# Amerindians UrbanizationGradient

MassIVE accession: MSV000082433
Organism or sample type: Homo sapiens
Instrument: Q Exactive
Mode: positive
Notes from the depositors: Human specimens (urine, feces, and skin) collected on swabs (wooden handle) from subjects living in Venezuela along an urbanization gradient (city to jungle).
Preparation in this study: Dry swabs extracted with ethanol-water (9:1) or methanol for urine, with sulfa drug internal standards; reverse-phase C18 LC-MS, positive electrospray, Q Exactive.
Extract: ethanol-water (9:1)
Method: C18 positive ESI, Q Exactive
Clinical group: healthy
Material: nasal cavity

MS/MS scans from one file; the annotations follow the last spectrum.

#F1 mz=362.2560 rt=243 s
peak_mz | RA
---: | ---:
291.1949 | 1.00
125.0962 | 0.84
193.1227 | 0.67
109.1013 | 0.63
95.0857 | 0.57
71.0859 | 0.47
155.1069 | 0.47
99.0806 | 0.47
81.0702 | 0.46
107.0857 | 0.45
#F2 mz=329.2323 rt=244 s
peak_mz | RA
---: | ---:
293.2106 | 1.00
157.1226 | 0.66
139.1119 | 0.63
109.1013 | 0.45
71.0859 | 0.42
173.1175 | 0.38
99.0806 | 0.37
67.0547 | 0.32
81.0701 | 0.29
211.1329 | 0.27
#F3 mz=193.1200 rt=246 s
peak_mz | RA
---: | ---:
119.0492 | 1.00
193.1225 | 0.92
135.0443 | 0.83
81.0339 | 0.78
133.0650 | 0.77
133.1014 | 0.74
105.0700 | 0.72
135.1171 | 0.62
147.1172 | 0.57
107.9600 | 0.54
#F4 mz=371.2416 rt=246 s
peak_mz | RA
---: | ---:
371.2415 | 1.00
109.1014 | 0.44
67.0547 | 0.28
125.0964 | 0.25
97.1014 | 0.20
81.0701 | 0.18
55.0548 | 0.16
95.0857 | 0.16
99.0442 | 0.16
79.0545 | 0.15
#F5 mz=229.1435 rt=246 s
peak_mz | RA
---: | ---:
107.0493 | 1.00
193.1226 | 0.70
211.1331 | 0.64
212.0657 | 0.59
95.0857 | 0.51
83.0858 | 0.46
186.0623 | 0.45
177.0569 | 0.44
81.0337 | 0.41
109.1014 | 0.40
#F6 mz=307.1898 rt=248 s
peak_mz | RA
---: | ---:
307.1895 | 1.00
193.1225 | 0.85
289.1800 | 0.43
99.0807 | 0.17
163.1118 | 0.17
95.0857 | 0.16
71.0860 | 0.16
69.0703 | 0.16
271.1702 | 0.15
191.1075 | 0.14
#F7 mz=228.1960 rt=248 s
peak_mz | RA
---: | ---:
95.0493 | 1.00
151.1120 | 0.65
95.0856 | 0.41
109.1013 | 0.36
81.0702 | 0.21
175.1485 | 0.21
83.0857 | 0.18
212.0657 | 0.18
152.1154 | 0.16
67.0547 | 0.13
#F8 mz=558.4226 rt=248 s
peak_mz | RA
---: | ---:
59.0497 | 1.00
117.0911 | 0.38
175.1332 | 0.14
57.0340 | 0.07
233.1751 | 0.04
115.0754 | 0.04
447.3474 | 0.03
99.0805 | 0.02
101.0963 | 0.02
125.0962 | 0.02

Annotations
F1 (362.2560): Likely formula C18H32O6 ([M+NH4]+, ion C18H36NO6+).
Assigned peaks: m/z 291.1949 C18H27O3+ (H9NO3 lost); m/z 193.1227 C12H17O2+; m/z 155.1069 C9H15O2+; m/z 125.0962 C8H13O+; m/z 109.1013 C8H13+; m/z 107.0857 C8H11+; m/z 99.0806 C6H11O+; m/z 95.0857 C7H11+; m/z 81.0702 C6H9+; m/z 71.0859 C5H11+
F2 (329.2323): Likely formula C18H32O5 ([M+H]+, ion C18H33O5+). Estimated probability 0.83.
Assigned peaks: m/z 293.2106 C18H29O3+ (2 H2O lost); m/z 211.1329 C12H19O3+; m/z 173.1175 C9H17O3+; m/z 157.1226 C9H17O2+; m/z 139.1119 C9H15O+; m/z 109.1013 C8H13+; m/z 99.0806 C6H11O+; m/z 81.0701 C6H9+; m/z 71.0859 C5H11+; m/z 67.0547 C5H7+
F3 (193.1200): Ion formula C12H17O2+; adduct and structure open. Estimated probability 0.91.
Assigned peaks: m/z 193.1225 precursor; m/z 147.1172 C11H15+ (CH2O2 lost); m/z 135.1171 C10H15+ (C2H2O2 lost); m/z 135.0443 C8H7O2+ (C4H10 lost); m/z 133.1014 C10H13+ (C2H4O2 lost); m/z 133.0650 C9H9O+ (C3H8O lost); m/z 119.0492 C8H7O+ (C4H10O lost); m/z 105.0700 C8H9+ (C4H8O2 lost); m/z 81.0339 C5H5O+
F4 (371.2416): Ion formula probably C20H35O6+. This ion alone may not settle the call.
Assigned peaks: m/z 371.2415 precursor; m/z 125.0964 C8H13O+; m/z 109.1014 C8H13+; m/z 99.0442 C5H7O2+; m/z 97.1014 C7H13+; m/z 95.0857 C7H11+; m/z 81.0701 C6H9+; m/z 79.0545 C6H7+; m/z 67.0547 C5H7+; m/z 55.0548 C4H7+
F5 (229.1435): Ion formula C12H21O4+; adduct and structure open. Estimated probability 1.00.
Assigned peaks: m/z 211.1331 C12H19O3+ (H2O lost); m/z 193.1226 C12H17O2+ (2 H2O lost); m/z 109.1014 C8H13+; m/z 107.0493 C7H7O+; m/z 95.0857 C7H11+; m/z 83.0858 C6H11+; m/z 81.0337 C5H5O+
F6 (307.1898): Ion formula C18H27O4+; adduct and structure open. Estimated probability 0.97.
Assigned peaks: m/z 307.1895 precursor; m/z 289.1800 C18H25O3+ (H2O lost); m/z 271.1702 C18H23O2+ (2 H2O lost); m/z 193.1225 C12H17O2+; m/z 191.1075 C12H15O2+; m/z 163.1118 C11H15O+; m/z 99.0807 C6H11O+; m/z 95.0857 C7H11+; m/z 71.0860 C5H11+; m/z 69.0703 C5H9+
F7 (228.1960): Likely formula C13H22O2 ([M+NH4]+, ion C13H26NO2+). Estimated probability 0.96.
Assigned peaks: m/z 175.1485 C13H19+ (2 H2O + NH3 lost); m/z 151.1120 C10H15O+ (C3H11NO lost); m/z 109.1013 C8H13+; m/z 95.0856 C7H11+; m/z 95.0493 C6H7O+; m/z 83.0857 C6H11+; m/z 81.0702 C6H9+; m/z 67.0547 C5H7+
F8 (558.4226): [M+NH4]+ of C27H56O10: PPG (9), CC(O)COC(C)COC(C)COC(C)COC(C)COC(C)COC(C)COC(C)COC(C)CO. Likely class: Organooxygen compounds.
Assigned peaks: m/z 233.1751 C12H25O4+; m/z 175.1332 C9H19O3+; m/z 117.0911 C6H13O2+; m/z 59.0497 C3H7O+; m/z 57.0340 C3H5O+
Candidates for C27H56O10 [M+NH4]+, with the chance of each: PPG (9), CC(O)COC(C)COC(C)COC(C)COC(C)COC(C)COC(C)COC(C)COC(C)CO, p=0.97; something else, p=0.03
